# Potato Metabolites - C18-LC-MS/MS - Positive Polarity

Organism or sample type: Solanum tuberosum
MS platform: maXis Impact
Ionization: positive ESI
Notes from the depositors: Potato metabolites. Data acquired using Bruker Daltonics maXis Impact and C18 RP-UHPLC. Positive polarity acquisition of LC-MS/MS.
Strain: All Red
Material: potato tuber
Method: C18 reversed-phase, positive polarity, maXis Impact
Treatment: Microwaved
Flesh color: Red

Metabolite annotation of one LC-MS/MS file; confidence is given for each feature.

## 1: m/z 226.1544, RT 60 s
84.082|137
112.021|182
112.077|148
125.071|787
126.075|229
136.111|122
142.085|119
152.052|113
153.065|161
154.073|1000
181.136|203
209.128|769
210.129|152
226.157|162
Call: Ion formula probably C11H20N3O2+. Estimated probability 0.55.
Peak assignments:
  m/z 226.157 precursor
  m/z 209.128 C11H17N2O2+ (loss of NH3)
  m/z 181.136 C10H17N2O+ (loss of CH3NO)
  m/z 153.065 C7H9N2O2+ (loss of C4H11N)
  m/z 142.085 C7H12NO2+ (loss of C4H8N2)
  m/z 136.111 C9H14N+ (loss of C2H6N2O2)
  m/z 125.071 C6H9N2O+
  m/z 112.077 C6H10NO+
  m/z 84.082 C5H10N+

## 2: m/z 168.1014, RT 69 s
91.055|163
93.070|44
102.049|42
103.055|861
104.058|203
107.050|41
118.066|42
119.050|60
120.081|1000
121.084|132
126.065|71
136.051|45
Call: Likely formula C9H13NO2 ([M+H]+, ion C9H14NO2+). Estimated probability 0.98.
Peak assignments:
  m/z 119.050 C8H7O+ (loss of CH7NO)
  m/z 118.066 C8H8N+ (loss of CH6O2)
  m/z 107.050 C7H7O+ (loss of C2H7NO)
  m/z 103.055 C8H7+ (loss of CH7NO2)
  m/z 93.070 C7H9+ (loss of C2H5NO2)
  m/z 91.055 C7H7+ (loss of C2H7NO2)

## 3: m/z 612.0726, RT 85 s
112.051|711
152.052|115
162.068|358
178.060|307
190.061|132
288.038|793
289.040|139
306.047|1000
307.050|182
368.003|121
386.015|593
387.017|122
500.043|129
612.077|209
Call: Composition C18H24N5O15P2+; not identified further. Likely class: Pyrimidine nucleotides. Estimated probability 0.98.
Peak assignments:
  m/z 612.077 precursor
  m/z 178.060 C8H8N3O2+

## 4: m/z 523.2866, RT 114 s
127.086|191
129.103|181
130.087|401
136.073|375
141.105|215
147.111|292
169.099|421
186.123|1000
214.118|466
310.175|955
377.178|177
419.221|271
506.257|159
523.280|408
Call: Likely formula C24H38N6O7 ([M+H]+, ion C24H39N6O7+). Likely class: Polypeptides. Estimated probability 0.92.
Ranked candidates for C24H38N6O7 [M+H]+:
  19% CC(C)C(NC(=O)C(N)CC(N)=O)C(=O)NC(Cc1ccc(O)cc1)C(=O)NC(CCCCN)C(=O)O (in silico)
  81% not listed
Peak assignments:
  m/z 506.257 C24H36N5O7+ (loss of NH3)
  m/z 214.118 C9H16N3O3+
  m/z 186.123 C8H16N3O2+
  m/z 169.099 C8H13N2O2+
  m/z 130.087 C6H12NO2+
  m/z 127.086 C6H11N2O+

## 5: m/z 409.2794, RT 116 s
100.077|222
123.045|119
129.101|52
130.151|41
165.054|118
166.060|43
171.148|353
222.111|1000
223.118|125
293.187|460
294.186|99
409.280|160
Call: Likely formula C21H36N4O4 ([M+H]+, ion C21H37N4O4+). Likely class: Phenols. Estimated probability 0.94.
Ranked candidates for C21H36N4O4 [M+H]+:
  20% CC(=O)NCCCNCCCCNCCCNC(=O)CCc1ccc(O)c(O)c1 (in silico)
  3% CC(=O)NCCCNCCCCN(CCCN)C(=O)CCc1ccc(O)c(O)c1 (in silico)
  77% not listed
Peak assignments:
  m/z 409.280 precursor
  m/z 294.186 C20H24NO+
  m/z 293.187 C16H25N2O3+
  m/z 223.118 C10H15N4O2+
  m/z 222.111 C12H16NO3+
  m/z 171.148 C9H19N2O+
  m/z 165.054 C9H9O3+
  m/z 123.045 C7H7O2+
  m/z 100.077 C5H10NO+

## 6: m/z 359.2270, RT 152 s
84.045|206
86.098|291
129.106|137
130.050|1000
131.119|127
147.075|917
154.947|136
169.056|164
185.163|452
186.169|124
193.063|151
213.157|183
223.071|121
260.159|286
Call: Likely formula C16H30N4O5 ([M+H]+, ion C16H31N4O5+). Likely class: Polypeptides. Estimated probability 0.91.
Ranked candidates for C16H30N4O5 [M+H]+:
  30% Val-Leu-Gln, CC(C)CC(NC(=O)C(N)C(C)C)C(=O)NC(CCC(N)=O)C(=O)O
  11% Val-Ile-Gln, CCC(C)C(NC(=O)C(N)C(C)C)C(=O)NC(CCC(N)=O)C(=O)O
  59% not listed
Peak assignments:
  m/z 260.159 C11H22N3O4+ (loss of C5H9NO)
  m/z 213.157 C11H21N2O2+
  m/z 185.163 C10H21N2O+
  m/z 147.075 C5H11N2O3+
  m/z 131.119 C6H15N2O+
  m/z 130.050 C5H8NO3+
  m/z 86.098 C5H12N+
  m/z 84.045 C4H6NO+

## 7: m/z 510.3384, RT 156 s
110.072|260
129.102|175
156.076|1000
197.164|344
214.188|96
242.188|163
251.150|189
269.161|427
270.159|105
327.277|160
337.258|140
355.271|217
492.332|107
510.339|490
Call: Likely formula C24H43N7O5 ([M+H]+, ion C24H44N7O5+). Likely class: Polypeptides. Estimated probability 0.97.
Peak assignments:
  m/z 510.339 precursor
  m/z 492.332 C24H42N7O4+ (loss of H2O)
  m/z 270.159 C16H20N3O+
  m/z 269.161 C12H21N4O3+
  m/z 251.150 C12H19N4O2+
  m/z 197.164 C11H21N2O+
  m/z 156.076 C6H10N3O2+

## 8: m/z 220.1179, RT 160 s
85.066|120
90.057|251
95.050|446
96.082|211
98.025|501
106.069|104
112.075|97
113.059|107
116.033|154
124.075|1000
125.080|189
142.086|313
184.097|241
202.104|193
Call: pantothenic acid, CC(C)(CO)C(O)C(=O)NCCC(=O)O; C9H17NO5, [M+H]+. No standard was run. Likely class: Organooxygen compounds. Estimated probability 0.90.
Ranked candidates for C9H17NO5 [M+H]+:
  90% pantothenic acid, CC(C)(CO)C(O)C(=O)NCCC(=O)O
  10% not listed
Peak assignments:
  m/z 184.097 C9H14NO3+ (loss of 2 H2O)
  m/z 142.086 C7H12NO2+ (loss of C2H6O3)
  m/z 124.075 C7H10NO+ (loss of C2H8O4)
  m/z 116.033 C4H6NO3+ (piece *C(=O)NCCC(=O)O)
  m/z 113.059 C6H9O2+
  m/z 112.075 C6H10NO+
  m/z 98.025 C4H4NO2+
  m/z 96.082 C6H10N+
  m/z 95.050 C6H7O+
  m/z 90.057 C3H8NO2+
  m/z 85.066 C5H9O+

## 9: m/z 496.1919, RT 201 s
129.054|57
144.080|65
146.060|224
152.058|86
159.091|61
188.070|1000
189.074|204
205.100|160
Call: Composition C22H30N3O10+; not identified further. Likely class: Carboxylic acids and derivatives. Estimated probability 0.91.
Peak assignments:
  m/z 205.100 C16H13+
  m/z 188.070 C11H10NO2+
  m/z 159.091 C10H11N2+
  m/z 146.060 C9H8NO+
  m/z 144.080 C10H10N+
  m/z 129.054 C6H9O3+

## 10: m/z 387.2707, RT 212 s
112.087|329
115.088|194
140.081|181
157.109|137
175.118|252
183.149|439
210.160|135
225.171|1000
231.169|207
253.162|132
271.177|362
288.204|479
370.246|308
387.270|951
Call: Likely formula C17H34N6O4 ([M+H]+, ion C17H35N6O4+). Estimated probability 0.97.
Peak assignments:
  m/z 387.270 precursor
  m/z 370.246 C17H32N5O4+ (loss of NH3)
  m/z 288.204 C12H26N5O3+ (loss of C5H9NO)
  m/z 271.177 C12H23N4O3+
  m/z 253.162 C7H21N6O4+
  m/z 231.169 C11H23N2O3+
  m/z 225.171 C11H21N4O+
  m/z 210.160 C11H20N3O+
  m/z 183.149 C10H19N2O+
  m/z 175.118 C6H15N4O2+
  m/z 157.109 C6H13N4O+
  m/z 140.081 C6H10N3O+
  m/z 115.088 C5H11N2O+
  m/z 112.087 C5H10N3+

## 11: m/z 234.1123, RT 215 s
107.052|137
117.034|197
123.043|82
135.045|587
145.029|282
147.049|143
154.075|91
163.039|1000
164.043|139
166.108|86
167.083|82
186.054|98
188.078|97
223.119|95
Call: Composition C13H16NO3+; not identified further. Estimated probability 0.92.
Peak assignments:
  m/z 186.054 C11H8NO2+ (loss of C2H8O)
  m/z 163.039 C9H7O3+ (loss of C4H9N)
  m/z 145.029 C9H5O2+ (loss of C4H11NO)
  m/z 135.045 C8H7O2+ (loss of C5H9NO)
  m/z 123.043 C7H7O2+
  m/z 117.034 C8H5O+

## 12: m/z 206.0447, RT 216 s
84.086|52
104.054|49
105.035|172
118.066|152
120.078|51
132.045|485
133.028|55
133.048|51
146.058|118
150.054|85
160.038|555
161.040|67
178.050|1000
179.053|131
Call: Tentative: xanthurenic acid (C10H7NO4, [M+H]+), c1(O)cc(C(=O)O)nc2c(O)cccc12, or a close isomer. (Organoheterocyclic compounds / Quinolines and derivatives).
Peak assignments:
  m/z 178.050 C9H8NO3+ (loss of CO)
  m/z 160.038 C9H6NO2+ (loss of CH2O2)
  m/z 132.045 C8H6NO+ (loss of C2H2O3)

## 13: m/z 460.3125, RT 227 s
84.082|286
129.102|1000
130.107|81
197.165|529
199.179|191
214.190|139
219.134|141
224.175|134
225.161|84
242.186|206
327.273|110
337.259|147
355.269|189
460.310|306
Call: Likely formula C21H41N5O6 ([M+H]+, ion C21H42N5O6+). Likely class: Polypeptides. Estimated probability 0.99.
Peak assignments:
  m/z 460.310 precursor
  m/z 355.269 C18H35N4O3+
  m/z 327.273 C17H35N4O2+
  m/z 242.186 C12H24N3O2+
  m/z 224.175 C12H22N3O+
  m/z 219.134 C9H19N2O4+
  m/z 214.190 C11H24N3O+
  m/z 197.165 C11H21N2O+
  m/z 84.082 C5H10N+

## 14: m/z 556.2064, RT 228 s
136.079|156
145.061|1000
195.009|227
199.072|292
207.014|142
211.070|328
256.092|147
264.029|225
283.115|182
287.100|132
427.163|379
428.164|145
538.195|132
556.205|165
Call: Formula C26H27F2N7O5 ([M+H]+), rings plus double bonds: 16. No structure assigned.
Peak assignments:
  m/z 556.205 precursor
  m/z 538.195 C26H26F2N7O4+ (loss of H2O)
  m/z 145.061 C5H9N2O3+

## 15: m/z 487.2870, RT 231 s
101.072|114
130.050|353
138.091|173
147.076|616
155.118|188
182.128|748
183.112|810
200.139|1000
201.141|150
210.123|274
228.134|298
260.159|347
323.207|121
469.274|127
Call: Likely formula C21H38N6O7 ([M+H]+, ion C21H39N6O7+). Likely class: Polypeptides. Estimated probability 0.97.
Ranked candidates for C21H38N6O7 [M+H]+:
  11% CC(C)CC(NC(=O)C(NC(=O)C(N)CCC(N)=O)C(C)C)C(=O)NC(CCC(N)=O)C(=O)O (in silico)
  4% CCC(C)C(NC(=O)C(NC(=O)C(N)CCC(N)=O)C(C)C)C(=O)NC(CCC(N)=O)C(=O)O (in silico)
  85% not listed
Peak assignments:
  m/z 469.274 C21H37N6O6+ (loss of H2O)
  m/z 260.159 C11H22N3O4+
  m/z 228.134 C10H18N3O3+
  m/z 210.123 C10H16N3O2+
  m/z 200.139 C9H18N3O2+
  m/z 183.112 C9H15N2O2+
  m/z 182.128 C9H16N3O+
  m/z 155.118 C8H15N2O+
  m/z 147.076 C5H11N2O3+
  m/z 138.091 C8H12NO+
  m/z 130.050 C5H8NO3+
  m/z 101.072 C4H9N2O+

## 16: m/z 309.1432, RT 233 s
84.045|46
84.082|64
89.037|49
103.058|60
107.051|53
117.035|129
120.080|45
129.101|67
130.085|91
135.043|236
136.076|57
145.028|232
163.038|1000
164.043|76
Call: Likely formula C15H20N2O5 ([M+H]+, ion C15H21N2O5+). Estimated probability 0.98.
Ranked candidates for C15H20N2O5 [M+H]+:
  14% NCCCCC(NC(=O)C=Cc1ccc(O)c(O)c1)C(=O)O (in silico)
  7% Caffeoyl lysine, NC(CCCCNC(=O)C=Cc1ccc(O)c(O)c1)C(=O)O
  5% NCCCCC(N)C(=O)OC(=O)C=Cc1ccc(O)c(O)c1
  74% not listed
Peak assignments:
  m/z 163.038 C9H7O3+
  m/z 145.028 C9H5O2+
  m/z 136.076 C8H10NO+
  m/z 135.043 C8H7O2+
  m/z 130.085 C6H12NO2+
  m/z 117.035 C8H5O+
  m/z 107.051 C7H7O+
  m/z 89.037 C7H5+
  m/z 84.082 C5H10N+
  m/z 84.045 C4H6NO+

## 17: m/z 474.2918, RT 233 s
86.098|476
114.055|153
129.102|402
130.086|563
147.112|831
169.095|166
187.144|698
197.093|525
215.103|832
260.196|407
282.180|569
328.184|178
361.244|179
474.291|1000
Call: Likely formula C21H39N5O7 ([M+H]+, ion C21H40N5O7+). Likely class: Carboxylic acids and derivatives. Estimated probability 0.97.
Ranked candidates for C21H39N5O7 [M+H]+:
  13% CC(=O)NC(C)C(=O)NC(C(=O)NC(CC(C)C)C(=O)NC(CCCCN)C(=O)O)C(C)O (in silico)
  87% not listed
Peak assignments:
  m/z 474.291 precursor
  m/z 361.244 C16H33N4O5+
  m/z 260.196 C12H26N3O3+
  m/z 215.103 C9H15N2O4+
  m/z 197.093 C9H13N2O3+
  m/z 187.144 C9H19N2O2+
  m/z 147.112 C6H15N2O2+
  m/z 130.086 C6H12NO2+
  m/z 114.055 C5H8NO2+

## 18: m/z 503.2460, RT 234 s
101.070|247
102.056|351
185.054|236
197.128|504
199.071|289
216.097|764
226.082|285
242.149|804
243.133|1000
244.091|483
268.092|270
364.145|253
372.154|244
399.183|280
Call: Likely formula C20H34N6O9 ([M+H]+, ion C20H35N6O9+). Likely class: Polypeptides. Estimated probability 0.92.
Peak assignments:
  m/z 364.145 C12H22N5O8+
  m/z 242.149 C11H20N3O3+
  m/z 226.082 C9H12N3O4+
  m/z 216.097 C8H14N3O4+
  m/z 197.128 C10H17N2O2+
  m/z 102.056 C4H8NO2+
  m/z 101.070 C4H9N2O+

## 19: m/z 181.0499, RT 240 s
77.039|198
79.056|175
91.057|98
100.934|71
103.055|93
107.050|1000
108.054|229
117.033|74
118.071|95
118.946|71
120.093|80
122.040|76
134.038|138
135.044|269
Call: Likely formula C9H8O4 ([M+H]+, ion C9H9O4+). Estimated probability 0.92.
Peak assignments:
  m/z 135.044 C8H7O2+ (loss of CH2O2)
  m/z 117.033 C8H5O+ (loss of CH2O2 + H2O)
  m/z 107.050 C7H7O+ (loss of C2H2O3)
  m/z 103.055 C8H7+ (loss of CH2O4)
  m/z 79.056 C6H7+
  m/z 77.039 C6H5+

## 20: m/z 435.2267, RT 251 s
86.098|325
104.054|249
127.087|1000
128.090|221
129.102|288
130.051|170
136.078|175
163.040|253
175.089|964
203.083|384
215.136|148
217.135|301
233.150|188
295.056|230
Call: Likely formula C18H34N4O6S ([M+H]+, ion C18H35N4O6S+). Likely class: Polypeptides. Estimated probability 0.90.
Ranked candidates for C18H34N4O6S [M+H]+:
  9% CSCCC(NC(=O)C(C)N)C(=O)NC(CC(C)C)C(=O)NC(C(=O)O)C(C)O (in silico)
  4% CCC(C)C(NC(=O)C(CCSC)NC(=O)C(C)N)C(=O)NC(C(=O)O)C(C)O (in silico)
  87% not listed
Peak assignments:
  m/z 233.150 C10H21N2O4+
  m/z 175.089 C7H15N2OS+
  m/z 163.040 C9H7O3+
  m/z 136.078 C5H14NOS+
  m/z 130.051 C5H8NO3+
  m/z 127.087 C6H11N2O+
  m/z 104.054 C4H10NS+
  m/z 86.098 C5H12N+

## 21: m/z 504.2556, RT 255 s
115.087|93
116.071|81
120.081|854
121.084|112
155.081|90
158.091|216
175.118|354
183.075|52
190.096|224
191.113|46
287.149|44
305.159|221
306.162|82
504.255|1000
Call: Likely formula C23H33N7O6 ([M+H]+, ion C23H34N7O6+). Estimated probability 0.93.
Ranked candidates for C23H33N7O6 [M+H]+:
  22% CC(NC(=O)C1CCC(=O)N1)C(=O)NC(Cc1ccccc1)C(=O)NC(CCCNC(=N)N)C(=O)O (in silico)
  78% not listed
Peak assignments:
  m/z 504.255 precursor
  m/z 191.113 C6H15N4O3+
  m/z 175.118 C6H15N4O2+
  m/z 155.081 C7H11N2O2+
  m/z 116.071 C5H10NO2+
  m/z 115.087 C5H11N2O+

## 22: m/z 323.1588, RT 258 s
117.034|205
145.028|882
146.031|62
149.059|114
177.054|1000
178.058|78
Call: Likely formula C16H22N2O5 ([M+H]+, ion C16H23N2O5+). Likely class: Cinnamic acids and derivatives. Estimated probability 0.99.
Ranked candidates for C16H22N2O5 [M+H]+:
  12% Feruloyl lysine, COc1cc(C=CC(=O)NCCCCC(N)C(=O)O)ccc1O (in silico)
  3% COc1cc(C=CC(=O)NC(CCCCN)C(=O)O)ccc1O (in silico)
  85% not listed
Peak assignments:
  m/z 177.054 C10H9O3+
  m/z 149.059 C9H9O2+
  m/z 145.028 C9H5O2+
  m/z 117.034 C8H5O+

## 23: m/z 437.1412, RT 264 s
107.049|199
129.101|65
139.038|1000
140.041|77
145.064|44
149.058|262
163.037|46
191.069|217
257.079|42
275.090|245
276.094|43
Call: C21H24O10, [M+H]+, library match (level 2). SMILES OCC1OC(Oc2cc(O)c3c(c2)OC(c2ccc(O)cc2)C(O)C3)C(O)C(O)C1O Isomers are not excluded. Compound class: Phenylpropanoids and polyketides / Flavonoids.
Peak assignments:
  m/z 275.090 C15H15O5+
  m/z 257.079 C15H13O4+
  m/z 191.069 C11H11O3+
  m/z 163.037 C9H7O3+
  m/z 149.058 C9H9O2+
  m/z 145.064 C10H9O+
  m/z 139.038 C7H7O3+
  m/z 107.049 C7H7O+

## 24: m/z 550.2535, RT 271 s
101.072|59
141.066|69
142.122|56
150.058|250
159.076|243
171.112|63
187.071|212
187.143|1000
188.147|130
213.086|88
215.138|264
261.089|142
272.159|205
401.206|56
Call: Likely formula C22H39N5O9S ([M+H]+, ion C22H40N5O9S+). Estimated probability 0.99.
Peak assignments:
  m/z 215.138 C10H19N2O3+
  m/z 213.086 C9H13N2O4+
  m/z 187.143 C9H19N2O2+
  m/z 187.071 C7H11N2O4+
  m/z 171.112 C8H15N2O2+
  m/z 159.076 C6H11N2O3+
  m/z 150.058 C5H12NO2S+
  m/z 142.122 C8H16NO+
  m/z 141.066 C6H9N2O2+
  m/z 101.072 C4H9N2O+

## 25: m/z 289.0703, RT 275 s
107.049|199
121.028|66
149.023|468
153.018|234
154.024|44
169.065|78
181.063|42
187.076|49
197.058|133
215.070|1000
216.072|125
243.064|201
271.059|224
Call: Composition C15H13O6+; not identified further. This ion alone may not settle the call. Estimated probability 0.90.
Peak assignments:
  m/z 271.059 C15H11O5+ (loss of H2O)
  m/z 243.064 C14H11O4+ (loss of CH2O2)
  m/z 215.070 C13H11O3+ (loss of C2H2O3)
  m/z 197.058 C13H9O2+ (loss of C2H4O4)
  m/z 187.076 C12H11O2+
  m/z 181.063 C13H9O+
  m/z 169.065 C12H9O+
  m/z 153.018 C7H5O4+
  m/z 149.023 C8H5O3+
  m/z 121.028 C7H5O2+
  m/z 107.049 C7H7O+

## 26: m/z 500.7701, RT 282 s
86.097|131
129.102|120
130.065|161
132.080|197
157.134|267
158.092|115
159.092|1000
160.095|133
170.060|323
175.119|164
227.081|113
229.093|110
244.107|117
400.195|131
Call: Unassigned.

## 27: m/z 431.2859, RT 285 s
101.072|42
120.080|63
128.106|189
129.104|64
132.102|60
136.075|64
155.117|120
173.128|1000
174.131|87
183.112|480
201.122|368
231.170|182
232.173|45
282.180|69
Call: Likely formula C20H38N4O6 ([M+H]+, ion C20H39N4O6+). Estimated probability 0.98.
Peak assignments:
  m/z 282.180 C14H24N3O3+
  m/z 231.170 C11H23N2O3+
  m/z 201.122 C9H17N2O3+
  m/z 183.112 C9H15N2O2+
  m/z 173.128 C8H17N2O2+
  m/z 155.117 C8H15N2O+
  m/z 136.075 C8H10NO+
  m/z 132.102 C6H14NO2+
  m/z 128.106 C7H14NO+
  m/z 101.072 C4H9N2O+

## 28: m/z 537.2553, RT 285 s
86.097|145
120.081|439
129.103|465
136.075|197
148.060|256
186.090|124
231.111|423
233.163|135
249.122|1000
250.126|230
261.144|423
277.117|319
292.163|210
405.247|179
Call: Likely formula C25H36N4O9 ([M+H]+, ion C25H37N4O9+). Likely class: Polypeptides. Estimated probability 0.98.
Peak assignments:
  m/z 292.163 C15H22N3O3+
  m/z 261.144 C11H21N2O5+
  m/z 249.122 C13H17N2O3+
  m/z 186.090 C12H12NO+
  m/z 148.060 C5H10NO4+
  m/z 136.075 C8H10NO+
  m/z 86.097 C5H12N+

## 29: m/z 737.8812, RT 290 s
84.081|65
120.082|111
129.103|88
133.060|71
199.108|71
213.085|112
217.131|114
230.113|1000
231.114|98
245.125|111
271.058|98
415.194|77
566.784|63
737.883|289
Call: Not annotated.

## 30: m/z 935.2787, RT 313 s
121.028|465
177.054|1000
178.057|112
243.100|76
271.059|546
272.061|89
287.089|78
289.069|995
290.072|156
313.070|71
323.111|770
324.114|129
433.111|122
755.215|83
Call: Likely formula C43H50O23 ([M+H]+, ion C43H51O23+). Estimated probability 0.90.
Ranked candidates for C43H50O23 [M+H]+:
  16% COc1cc(C=CC(=O)OC2C(C)OC(OCC3OC(OC4=C(c5ccc(O)c(O)c5)OC5=CC(O)C=C(OC6OC(CO)C(O)C(O)C6O)C5=C4)C(O)C(O)C3O)C(O)C2O)ccc1O (in silico)
  84% not listed
Peak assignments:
  m/z 755.215 C37H39O17+
  m/z 323.111 C16H19O7+
  m/z 313.070 C17H13O6+
  m/z 289.069 C15H13O6+
  m/z 287.089 C16H15O5+
  m/z 271.059 C15H11O5+
  m/z 243.100 C15H15O3+
  m/z 177.054 C10H9O3+
  m/z 121.028 C7H5O2+

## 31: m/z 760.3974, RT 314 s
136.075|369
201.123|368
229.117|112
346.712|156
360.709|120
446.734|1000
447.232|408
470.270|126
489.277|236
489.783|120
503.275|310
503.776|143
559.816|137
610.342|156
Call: No annotation.

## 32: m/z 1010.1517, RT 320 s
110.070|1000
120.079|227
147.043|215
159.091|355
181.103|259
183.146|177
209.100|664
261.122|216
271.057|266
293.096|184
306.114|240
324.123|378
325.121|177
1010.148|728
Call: Not annotated.

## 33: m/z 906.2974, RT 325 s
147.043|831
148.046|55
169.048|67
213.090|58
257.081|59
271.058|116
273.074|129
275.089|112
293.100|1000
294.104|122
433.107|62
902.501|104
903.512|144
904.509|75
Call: Likely formula C42H48O21 ([M+NH4]+, ion C42H52NO21+). Estimated probability 0.96.
Ranked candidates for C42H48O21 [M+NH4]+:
  10% CC1OC(OCC2OC(OC3=Cc4c(cc(O)cc4OC4OC(CO)C(O)C(O)C4O)OC3c3ccc(O)cc3)C(O)C(O)C2O)C(O)C(O)C1OC(=O)C=Cc1ccc(O)cc1
  90% not listed
Peak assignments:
  m/z 433.107 C28H17O5+
  m/z 293.100 C15H17O6+
  m/z 275.089 C15H15O5+
  m/z 273.074 C15H13O5+
  m/z 271.058 C15H11O5+
  m/z 257.081 C15H13O4+
  m/z 213.090 C14H13O2+
  m/z 169.048 C8H9O4+
  m/z 147.043 C9H7O2+
